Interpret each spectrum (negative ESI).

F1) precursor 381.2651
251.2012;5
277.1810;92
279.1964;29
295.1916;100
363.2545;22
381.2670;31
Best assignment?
Ion formula C22H37O5-; adduct and structure open. Class: Fatty Acyls. Collision energy 27.5.
Annotated peaks: 381.2670 precursor; 363.2545 C22H35O4- loss of H2O; 295.1916 C17H27O4- loss of C5H10O; 279.1964 C17H27O3-; 277.1810 C17H25O3-; 251.2012 C16H27O2-

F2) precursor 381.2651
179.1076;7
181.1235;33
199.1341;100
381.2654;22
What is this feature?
Ion formula C22H37O5-; adduct and structure open. Collision energy 27.5.
Annotated peaks: 381.2654 precursor; 199.1341 C11H19O3-; 181.1235 C11H17O2-; 179.1076 C11H15O2-

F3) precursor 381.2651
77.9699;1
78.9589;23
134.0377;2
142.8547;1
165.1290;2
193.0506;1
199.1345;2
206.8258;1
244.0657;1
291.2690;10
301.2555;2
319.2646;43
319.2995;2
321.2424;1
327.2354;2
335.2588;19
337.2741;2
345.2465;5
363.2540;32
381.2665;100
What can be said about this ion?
Ion formula C22H37O5-; adduct and structure open. Class: Fatty Acyls. Collision energy 27.5.
Annotated peaks: 381.2665 precursor; 363.2540 C22H35O4- loss of H2O; 337.2741 C21H37O3- loss of CO2; 335.2588 C21H35O3- loss of CH2O2; 319.2646 C21H35O2- loss of CH2O3; 291.2690 C20H35O- loss of C2H2O4; 199.1345 C11H19O3-; 165.1290 C11H17O-

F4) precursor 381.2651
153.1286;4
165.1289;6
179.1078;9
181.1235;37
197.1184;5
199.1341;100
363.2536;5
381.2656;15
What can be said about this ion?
Ion formula C22H37O5-; adduct and structure open. Collision energy 27.5.
Annotated peaks: 381.2656 precursor; 363.2536 C22H35O4- loss of H2O; 199.1341 C11H19O3-; 197.1184 C11H17O3-; 181.1235 C11H17O2-; 179.1078 C11H15O2-; 165.1289 C11H17O-; 153.1286 C10H17O-

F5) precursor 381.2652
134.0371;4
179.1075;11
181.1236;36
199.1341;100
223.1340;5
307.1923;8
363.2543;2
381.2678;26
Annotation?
Ion formula C22H37O5-; adduct and structure open. Collision energy 27.5.
Annotated peaks: 381.2678 precursor; 307.1923 C18H27O4- loss of C4H10O; 223.1340 C13H19O3-; 199.1341 C11H19O3-; 181.1236 C11H17O2-; 179.1075 C11H15O2-

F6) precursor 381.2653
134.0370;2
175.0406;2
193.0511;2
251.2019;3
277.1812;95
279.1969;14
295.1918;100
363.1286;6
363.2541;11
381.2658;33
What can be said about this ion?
Ion formula C22H37O5-; adduct and structure open. Class: Fatty Acyls. Collision energy 27.5.
Annotated peaks: 381.2658 precursor; 363.2541 C22H35O4- loss of H2O; 295.1918 C17H27O4- loss of C5H10O; 279.1969 C17H27O3-; 277.1812 C17H25O3-

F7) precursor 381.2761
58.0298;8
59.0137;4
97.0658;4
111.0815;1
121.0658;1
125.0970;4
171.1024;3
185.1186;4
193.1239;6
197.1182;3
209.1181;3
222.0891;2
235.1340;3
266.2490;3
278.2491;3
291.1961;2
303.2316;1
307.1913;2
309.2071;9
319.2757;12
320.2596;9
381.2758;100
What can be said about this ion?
Best ion formula, uncertain: C21H37N2O4-. Collision energy 27.5.
Annotated peaks: 381.2758 precursor; 320.2596 C20H34NO2- loss of CH3NO2; 319.2757 C20H35N2O- loss of CH2O3; 309.2071 C18H29O4- loss of C3H8N2; 307.1913 C18H27O4- loss of C3H10N2; 291.1961 C18H27O3- loss of C3H10N2O; 278.2491 C18H32NO-; 266.2490 C17H32NO-; 235.1340 C14H19O3-; 222.0891 C12H14O4-•; 209.1181 C12H17O3-; 197.1182 C11H17O3-; 193.1239 C12H17O2-; 185.1186 C10H17O3-; 171.1024 C9H15O3-; 125.0970 C8H13O-; 121.0658 C8H9O-; 111.0815 C7H11O-; 97.0658 C6H9O-; 59.0137 C2H3O2-; 58.0298 C2H4NO-

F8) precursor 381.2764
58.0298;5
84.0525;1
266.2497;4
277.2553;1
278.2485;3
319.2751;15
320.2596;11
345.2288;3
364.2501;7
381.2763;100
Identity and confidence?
Best ion formula, uncertain: C21H37N2O4-. Collision energy 27.5.
Annotated peaks: 381.2763 precursor; 364.2501 C21H34NO4- loss of NH3; 320.2596 C20H34NO2- loss of CH3NO2; 319.2751 C20H35N2O- loss of CH2O3; 278.2485 C18H32NO-; 266.2497 C17H32NO-; 58.0298 C2H4NO-

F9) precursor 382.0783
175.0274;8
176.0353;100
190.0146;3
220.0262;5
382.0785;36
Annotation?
C16H16NO10-; most likely C16H17NO10 as [M-H]-. No structure assigned. Collision energy 27.5.
Annotated peaks: 382.0785 precursor; 220.0262 C10H6NO5-; 176.0353 C9H6NO3-

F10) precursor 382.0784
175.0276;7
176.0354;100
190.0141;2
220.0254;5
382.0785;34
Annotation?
C16H16NO10-; most likely C16H17NO10 as [M-H]-. No structure assigned. Collision energy 27.5.
Annotated peaks: 382.0785 precursor; 220.0254 C10H6NO5-; 176.0354 C9H6NO3-

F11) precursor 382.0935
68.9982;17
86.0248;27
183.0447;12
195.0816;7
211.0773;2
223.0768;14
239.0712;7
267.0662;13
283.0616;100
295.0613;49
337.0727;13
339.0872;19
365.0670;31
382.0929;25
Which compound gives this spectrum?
Ion formula C20H16NO7-; adduct and structure open. Collision energy 27.5.
Annotated peaks: 382.0929 precursor; 365.0670 C20H13O7- loss of NH3; 339.0872 C19H15O6- loss of HNCO; 337.0727 C19H13O6- loss of CH3NO; 295.0613 C17H11O5- loss of C3H5NO2; 283.0616 C16H11O5- loss of C4H5NO2; 267.0662 C16H11O4-; 239.0712 C15H11O3-; 223.0768 C15H11O2-; 195.0816 C14H11O-; 183.0447 C12H7O2-; 86.0248 C3H4NO2-; 68.9982 C3HO2-

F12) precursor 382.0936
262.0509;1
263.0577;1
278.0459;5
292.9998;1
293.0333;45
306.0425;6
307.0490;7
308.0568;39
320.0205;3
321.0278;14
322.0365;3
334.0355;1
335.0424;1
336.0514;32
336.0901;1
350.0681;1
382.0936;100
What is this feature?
Ion formula C20H16NO7-; adduct and structure open. Collision energy 27.5.
Annotated peaks: 382.0936 precursor; 336.0514 C18H10NO6- loss of C2H6O; 308.0568 C17H10NO5- loss of C3H6O2; 307.0490 C17H9NO5-•

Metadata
Study organism: Coptis chinensis
Acquired on: Q Exactive
Data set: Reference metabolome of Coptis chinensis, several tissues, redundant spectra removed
